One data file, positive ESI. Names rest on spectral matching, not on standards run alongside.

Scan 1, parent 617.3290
127.0856:221[C6H11N2O+] 155.0809:515[C7H11N2O2+] 183.1489:870[C10H19N2O+] 184.1523:83 211.1442:649[C11H19N2O2+] 217.1335:98[C13H17N2O+] 219.1338:117 245.1292:78 284.1395:210 302.1501:138 316.1873:999 317.1908:181 371.2097:86[C13H31N4O8+] 399.2030:143[C21H27N4O4+] 463.2549:77 484.2929:89 512.2884:80[C27H38N5O5+ loss of C3H7NO3] 617.3309:133[precursor]
Assignment: Ion C30H45N6O8+, likely [M+H]+ of C30H44N6O8; structure open. Likely class: Polypeptides. (p = 0.98). Eluted at 239 s.
Ranked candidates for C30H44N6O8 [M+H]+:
  CC(C)CC(NC(=O)C1CCCN1C(=O)C(Cc1ccccc1)NC(=O)C1CCCN1C(=O)CN)C(=O)NC(CO)C(=O)O (in silico) 0.08
  CCC(C)C(NC(=O)C1CCCN1C(=O)C(Cc1ccccc1)NC(=O)C1CCCN1C(=O)CN)C(=O)NC(CO)C(=O)O (in silico) 0.08
  none of these 0.84

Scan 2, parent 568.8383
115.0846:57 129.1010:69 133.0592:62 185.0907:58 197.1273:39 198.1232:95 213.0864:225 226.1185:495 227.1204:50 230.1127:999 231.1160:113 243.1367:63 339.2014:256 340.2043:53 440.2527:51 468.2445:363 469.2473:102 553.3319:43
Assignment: No annotation. Eluted at 240 s.

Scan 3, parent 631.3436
127.0856:175[C6H11N2O+] 155.0810:474[C7H11N2O2+] 183.1491:810[C10H19N2O+] 184.1528:96 211.1444:689[C11H19N2O2+] 212.1479:84 233.1500:121 245.1302:83[C19H17+] 284.1407:192[C21H18N+] 302.1514:154[C21H20NO+] 312.1925:84 330.2036:999 331.2068:167 371.2096:95[C13H31N4O8+] 399.2034:133[C21H27N4O4+] 484.2928:80 512.2898:83[C25H42N3O8+ loss of C6H5N3] 631.3455:161[precursor]
Assignment: Ion C31H47N6O8+, likely [M+H]+ of C31H46N6O8; structure open. Likely class: Polypeptides. (p = 0.96). Eluted at 242 s.

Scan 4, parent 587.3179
120.0788:64[C8H10N+] 127.0852:225[C6H11N2O+] 155.0800:481[C7H11N2O2+] 183.1483:633[C10H19N2O+] 184.1520:78 189.1225:142[C8H17N2O3+] 211.1431:433[C11H19N2O2+] 217.1339:73[C13H17N2O+] 245.1283:70[C14H17N2O2+] 274.1552:58 284.1384:178[C16H18N3O2+] 286.1762:999 287.1793:158 302.1506:104 371.2088:63[C20H27N4O3+] 399.2036:85 433.2457:56 587.3207:72[precursor]
Assignment: Ion C29H43N6O7+, likely [M+H]+ of C29H42N6O7; structure open. Likely class: Polypeptides. (p = 0.98). Eluted at 248 s.
Ranked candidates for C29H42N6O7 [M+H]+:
  CC(C)CC(NC(=O)C1CCCN1C(=O)C(Cc1ccccc1)NC(=O)C1CCCN1C(=O)CN)C(=O)NCC(=O)O (in silico) 0.13
  CCC(C)C(NC(=O)C1CCCN1C(=O)C(Cc1ccccc1)NC(=O)C1CCCN1C(=O)CN)C(=O)NCC(=O)O (in silico) 0.06
  none of these 0.81

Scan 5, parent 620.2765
116.0687:109 120.0785:46 167.0800:65[C8H11N2O2+] 185.0906:159[C8H13N2O3+] 217.1324:999[C13H17N2O+] 218.1361:138 233.0945:278 245.1276:697[C14H17N2O2+] 246.1306:131 261.0899:269 263.1387:200[C14H19N2O3+] 340.1324:81 358.1440:81 360.1923:321 361.1947:70 477.9874:56 540.0051:146 558.0140:50
Assignment: Ion C29H42N5O8S+, likely [M+H]+ of C29H41N5O8S; structure open. (p = 0.99). Eluted at 250 s.
Ranked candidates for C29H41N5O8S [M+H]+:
  CSCCC(NC(=O)C(N)CCC(=O)O)C(=O)N1CCCC1C(=O)NC(Cc1ccccc1)C(=O)N1CCCC1C(=O)O (in silico) 0.23
  none of these 0.77

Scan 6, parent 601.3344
120.0792:104[C8H10N+] 127.0853:231[C6H11N2O+] 155.0803:537[C7H11N2O2+] 164.0809:85[C8H10N3O+] 183.1482:869[C10H19N2O+] 184.1519:97 203.1381:162[C9H19N2O3+] 211.1432:609[C11H19N2O2+] 217.1328:101[C13H17N2O+] 277.1643:84 284.1383:227[C16H18N3O2+] 300.1913:999[C14H26N3O4+] 301.1948:188 302.1487:112[C16H20N3O3+] 371.2079:77[C20H27N4O3+] 399.2027:111[C21H27N4O4+] 447.2591:80 601.3329:105[precursor]
Assignment: Ion C30H45N6O7+, likely [M+H]+ of C30H44N6O7; structure open. Likely class: Polypeptides. (p = 0.97). Eluted at 252 s.
Ranked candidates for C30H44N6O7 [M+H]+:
  CC(C)CC(NC(=O)C1CCCN1C(=O)C(Cc1ccccc1)NC(=O)C1CCCN1C(=O)CN)C(=O)NC(C)C(=O)O (in silico) 0.08
  CCC(C)C(NC(=O)C1CCCN1C(=O)C(Cc1ccccc1)NC(=O)C1CCCN1C(=O)CN)C(=O)NC(C)C(=O)O (in silico) 0.04
  none of these 0.88

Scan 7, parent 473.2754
120.0800:68[C8H10N+] 181.1330:21 183.1499:56[C10H19N2O+] 215.1384:26 217.1341:402[C13H17N2O+] 218.1379:57 229.1551:999[C11H21N2O3+] 230.1585:132 245.1294:104[C19H17+] 376.2229:56[C20H30N3O4+ loss of C5H7NO]
Assignment: Ion C25H37N4O5+, likely [M+H]+ of C25H36N4O5; structure open. Likely class: Polypeptides. (p = 1.00). Eluted at 253 s.
Ranked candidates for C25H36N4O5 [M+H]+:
  CCC(C)C(NC(=O)C1CCCN1C(=O)C(Cc1ccccc1)NC(=O)C1CCCN1)C(=O)O (in silico) 0.19
  CC(C)CC(NC(=O)C1CCCN1C(=O)C(Cc1ccccc1)NC(=O)C1CCCN1)C(=O)O (in silico) 0.03
  none of these 0.78

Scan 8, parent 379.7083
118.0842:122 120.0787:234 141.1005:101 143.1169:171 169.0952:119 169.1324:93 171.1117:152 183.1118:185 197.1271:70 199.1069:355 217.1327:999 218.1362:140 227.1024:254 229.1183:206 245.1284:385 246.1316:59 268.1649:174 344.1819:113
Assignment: Unassigned. Eluted at 259 s.

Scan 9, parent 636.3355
116.0682:94 120.0794:120[C8H10N+] 136.0756:83[C8H10NO+] 183.1481:25 211.1460:38 233.1304:999[C18H17+] 234.1343:143 261.1253:716[C19H17O+] 262.1270:108 279.1352:158 280.1361:27 358.2130:73 376.1876:302 377.1942:63 493.2805:22 521.2746:20
Assignment: Ion C34H46N5O7+, likely [M+H]+ of C34H45N5O7; structure open. (p = 0.99). Eluted at 260 s.
Ranked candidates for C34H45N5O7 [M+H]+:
  CCC(C)C(NC(=O)C(N)Cc1ccccc1)C(=O)N1CCCC1C(=O)NC(Cc1ccc(O)cc1)C(=O)N1CCCC1C(=O)O (in silico) 0.07
  CC(C)CC(NC(=O)C(N)Cc1ccccc1)C(=O)N1CCCC1C(=O)NC(Cc1ccc(O)cc1)C(=O)N1CCCC1C(=O)O (in silico) 0.05
  none of these 0.88

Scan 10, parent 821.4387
155.0811:119[C7H11N2O2+] 169.1330:527[C9H17N2O+] 197.1284:125[C10H17N2O2+] 215.1391:999[C10H19N2O3+] 216.1424:99 272.1604:376 338.1356:447 367.2334:107 385.2450:263 409.2095:525 410.2117:95 437.2040:876 438.2077:189 550.2874:357 551.2888:106 581.3670:221 607.3077:250 608.3097:96
Assignment: Ion C38H61N8O12+, likely [M+H]+ of C38H60N8O12; structure open. Likely class: Polypeptides. (p = 0.93). Eluted at 267 s.
Ranked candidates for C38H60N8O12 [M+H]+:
  CC(C)CC(NC(=O)C(NC(=O)C1CCCN1C(=O)C(CCC(=O)O)NC(=O)C1CCC(=O)N1)C(C)C)C(=O)NCC(=O)N1CCCC1C(=O)NC(C(=O)O)C(C)C (in silico) 0.20
  none of these 0.80

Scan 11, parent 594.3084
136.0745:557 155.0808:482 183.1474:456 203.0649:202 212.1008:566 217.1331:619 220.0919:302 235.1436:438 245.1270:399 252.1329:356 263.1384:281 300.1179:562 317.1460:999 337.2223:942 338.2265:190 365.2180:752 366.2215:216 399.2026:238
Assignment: Not annotated. Eluted at 275 s.

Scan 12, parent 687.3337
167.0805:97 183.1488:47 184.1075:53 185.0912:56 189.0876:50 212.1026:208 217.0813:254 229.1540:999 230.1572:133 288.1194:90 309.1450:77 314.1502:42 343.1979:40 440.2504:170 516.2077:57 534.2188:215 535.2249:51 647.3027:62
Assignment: Unknown. Eluted at 280 s.

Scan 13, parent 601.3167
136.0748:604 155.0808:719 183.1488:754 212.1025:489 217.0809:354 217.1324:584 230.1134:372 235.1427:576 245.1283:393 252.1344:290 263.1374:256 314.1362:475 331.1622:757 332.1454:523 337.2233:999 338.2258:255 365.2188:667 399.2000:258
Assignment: Unknown. Eluted at 281 s.

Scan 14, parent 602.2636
116.0693:180[C5H10NO2+] 167.0814:158[C8H11N2O2+] 183.1494:66[C10H19N2O+] 213.0874:49[C9H13N2O4+] 215.0852:61 217.1341:999 218.1372:157 230.1138:69 243.0824:65[C15H15OS+] 245.1289:389 246.1315:57 257.0967:89 263.1395:124 337.2245:58 340.1339:315 341.1372:60 360.1940:143 459.2049:63
Assignment: Ion C29H40N5O7S+, likely [M+H]+ of C29H39N5O7S; structure open. (p = 0.96). Eluted at 288 s.
Ranked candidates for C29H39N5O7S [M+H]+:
  CSCCC(NC(=O)C1CCC(=O)N1)C(=O)N1CCCC1C(=O)NC(Cc1ccccc1)C(=O)N1CCCC1C(=O)O (in silico) 0.22
  none of these 0.78

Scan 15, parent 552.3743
136.0737:91 155.0803:61[C7H11N2O2+] 183.1489:350[C10H19N2O+] 211.1438:434[C11H19N2O2+] 212.1460:62 213.0882:44 217.1325:66[C13H17N2O+] 229.1550:999[C11H21N2O3+] 230.1144:114 230.1578:132 231.0989:121 235.1453:59[C18H19+] 245.1250:63 252.1345:48 324.2292:110[C17H30N3O3+] 337.2232:88[C17H29N4O3+] 342.2395:51 552.3749:102[precursor]
Assignment: Ion C28H50N5O6+, likely [M+H]+ of C28H49N5O6; structure open. (p = 0.90). Eluted at 288 s.
Ranked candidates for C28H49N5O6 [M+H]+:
  CC(C)CC(N)C(=O)N1CCCC1C(=O)NC(CC(C)C)C(=O)N1CCCC1C(=O)NC(CC(C)C)C(=O)O 0.11
  CCC(C)C(N)C(=O)N1CCCC1C(=O)NC(C(=O)N1CCCC1C(=O)NC(C(=O)O)C(C)CC)C(C)CC (in silico) 0.04
  none of these 0.85

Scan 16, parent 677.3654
120.0778:84 127.0866:159[C6H11N2O+] 155.0806:514[C7H11N2O2+] 183.1485:999[C10H19N2O+] 184.1514:112 211.1437:749[C11H19N2O2+] 217.1340:155[C13H17N2O+] 229.1541:191[C11H21N2O3+] 245.1283:94[C14H17N2O2+] 279.1725:155[C20H23O+] 284.1393:242 302.1508:134 371.2050:105 376.2227:802 377.2274:188 399.2029:130 484.2923:136 677.3715:184
Assignment: Ion C36H49N6O7+, likely [M+H]+ of C36H48N6O7; structure open. Likely class: Polypeptides. (p = 0.96). Eluted at 313 s.

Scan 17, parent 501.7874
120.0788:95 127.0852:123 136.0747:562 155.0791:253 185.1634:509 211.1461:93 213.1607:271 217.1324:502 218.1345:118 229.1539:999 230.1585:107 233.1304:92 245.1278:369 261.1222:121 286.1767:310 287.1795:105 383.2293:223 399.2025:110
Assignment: No confident match or formula. Eluted at 317 s.

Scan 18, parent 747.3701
86.0949:42[C5H12N+] 116.0696:58[C5H10NO2+] 136.0749:32 211.1440:30 229.1536:27 233.1279:999[C13H17N2O2+] 234.1315:150 261.1231:422[C14H17N2O3+] 262.1275:87 279.1336:101 372.1921:104 376.1866:238 377.1908:70 441.2495:30 469.2456:117 470.2481:44 604.3142:51 632.3095:36
Assignment: Ion C39H51N6O9+, likely [M+H]+ of C39H50N6O9; structure open. Likely class: Polypeptides. (p = 0.96). Eluted at 320 s.

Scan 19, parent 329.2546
95.0815:70 112.0862:364[C5H10N3+] 114.1004:125 115.0824:136 116.0692:551[C5H10NO2+] 130.0984:199 155.1419:183[C10H19O+ loss of C6H14N4O2] 158.0928:999 167.0592:70 172.1686:62[C10H22NO+ loss of C6H11N3O2] 175.1183:713[C6H15N4O2+ loss of C10H18O] 226.2183:73 269.2231:119[C15H29N2O2+ loss of CH4N2O] 270.2078:398 271.2000:65 312.2293:356[C16H30N3O3+ loss of NH3] 313.2263:63 329.2554:515[precursor]
Assignment: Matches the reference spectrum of C10:0 N-Acyl Arginine. Formula C16H32N4O3, ion [M+H]+, structure CCCCCCCCCC(=O)NC(CCCN=C(N)N)C(=O)O. Eluted at 329 s.

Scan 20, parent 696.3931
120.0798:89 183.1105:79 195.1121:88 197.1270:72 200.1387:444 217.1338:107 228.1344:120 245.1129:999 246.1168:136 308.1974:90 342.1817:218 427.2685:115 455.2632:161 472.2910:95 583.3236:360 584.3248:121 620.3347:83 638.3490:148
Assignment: No confident match or formula. Eluted at 334 s.

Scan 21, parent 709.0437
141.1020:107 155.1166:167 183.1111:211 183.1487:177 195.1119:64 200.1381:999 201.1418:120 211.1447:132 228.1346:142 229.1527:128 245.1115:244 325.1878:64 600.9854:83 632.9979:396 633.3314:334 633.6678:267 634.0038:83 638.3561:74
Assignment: Unknown. Eluted at 336 s.

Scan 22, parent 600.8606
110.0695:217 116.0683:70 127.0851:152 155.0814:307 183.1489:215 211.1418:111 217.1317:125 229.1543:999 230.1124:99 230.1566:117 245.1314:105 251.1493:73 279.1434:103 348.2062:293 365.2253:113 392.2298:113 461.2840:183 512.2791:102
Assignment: Unknown. Eluted at 344 s.

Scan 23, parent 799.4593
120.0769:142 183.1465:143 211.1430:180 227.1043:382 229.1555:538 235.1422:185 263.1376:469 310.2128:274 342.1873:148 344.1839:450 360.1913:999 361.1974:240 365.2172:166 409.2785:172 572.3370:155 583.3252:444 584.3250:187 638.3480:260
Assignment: Unknown. Eluted at 354 s.

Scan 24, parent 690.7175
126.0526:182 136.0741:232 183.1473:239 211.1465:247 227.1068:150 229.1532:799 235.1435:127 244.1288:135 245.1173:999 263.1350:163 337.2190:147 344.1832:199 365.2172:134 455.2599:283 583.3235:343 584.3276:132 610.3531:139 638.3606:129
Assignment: No confident match or formula. Eluted at 356 s.

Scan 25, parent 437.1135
171.0429:189 182.0230:207 199.0749:303 200.0778:66 244.0605:64 250.0849:34 251.1177:97 256.0946:79 261.0977:163[C15H14N2NaO+ loss of C6H8O4S] 275.1172:77 278.0778:999 279.0807:186 293.1645:54[C19H21N2O+ loss of C2HNaO4S] 301.0941:36 319.1049:130 331.1410:44 365.1301:103 409.1198:39
Assignment: The ion is C21H22N2NaO5S+. (p = 1.00). Eluted at 362 s.

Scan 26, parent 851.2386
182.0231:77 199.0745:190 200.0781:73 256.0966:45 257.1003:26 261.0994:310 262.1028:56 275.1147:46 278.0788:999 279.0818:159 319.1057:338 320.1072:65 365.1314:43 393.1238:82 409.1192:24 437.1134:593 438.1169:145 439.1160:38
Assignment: The ion is C42H44N4NaO10S2+. (p = 1.00). Eluted at 364 s.

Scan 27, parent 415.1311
143.0479:35[C10H7O+] 171.0440:999 171.0789:32 172.0469:112 181.0643:140 182.0634:63[C9H12NOS+] 183.0656:20 199.0755:880[C13H11O2+] 200.0781:122 210.0801:32[C7H16NO4S+] 211.0860:25[C13H11N2O+] 228.0645:31 239.1193:50 256.0980:152[C12H18NO3S+ loss of C9H5NO2] 257.0996:35
Assignment: Level 2: nafcillin | C21H22N2O5S | [M+H]+ | CCOc1ccc2ccccc2c1C(=O)NC1C(=O)N2C1SC(C)(C)C2C(=O)O. Compound class: Carboxylic acids and derivatives. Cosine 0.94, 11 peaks. Eluted at 364 s.

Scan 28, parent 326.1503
140.0482:61[C10H6N+ loss of C8H14N2O3] 167.0601:721[C11H7N2+ loss of C7H13NO3] 168.0659:76 181.0839:28 185.0711:999[C11H9N2O+ loss of C7H11NO2] 186.0733:92 195.0540:255[C12H7N2O+ loss of C6H13NO2] 196.0592:46 212.0803:67[C12H10N3O+ loss of C6H10O2] 213.0656:442[C12H9N2O2+ loss of C6H11NO] 215.0712:28 224.0795:40 262.1334:74[C17H16N3+ loss of CH2O2 + H2O] 280.1460:485 281.1449:98 326.1498:32[precursor]
Assignment: Ion C18H20N3O3+, likely [M+H]+ of C18H19N3O3; structure open. (p = 0.98). Eluted at 371 s.
Ranked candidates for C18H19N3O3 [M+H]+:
  CCC(C)C(NC(=O)c1cc2c(cn1)[nH]c1ccccc12)C(=O)O 0.12
  CCC(C)C(NC(=O)c1nccc2c1[nH]c1ccccc12)C(=O)O (in silico) 0.09
  CC(C)CC(NC(=O)c1cc2c(cn1)[nH]c1ccccc12)C(=O)O 0.05
  none of these 0.74

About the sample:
Sample origin: Staphylococcus aureus
Mass spectrometer: impact
Sample metadata: time: 0.75 h; strain: D592; medium: CA-MHB; method: positive polarity, MS2
Data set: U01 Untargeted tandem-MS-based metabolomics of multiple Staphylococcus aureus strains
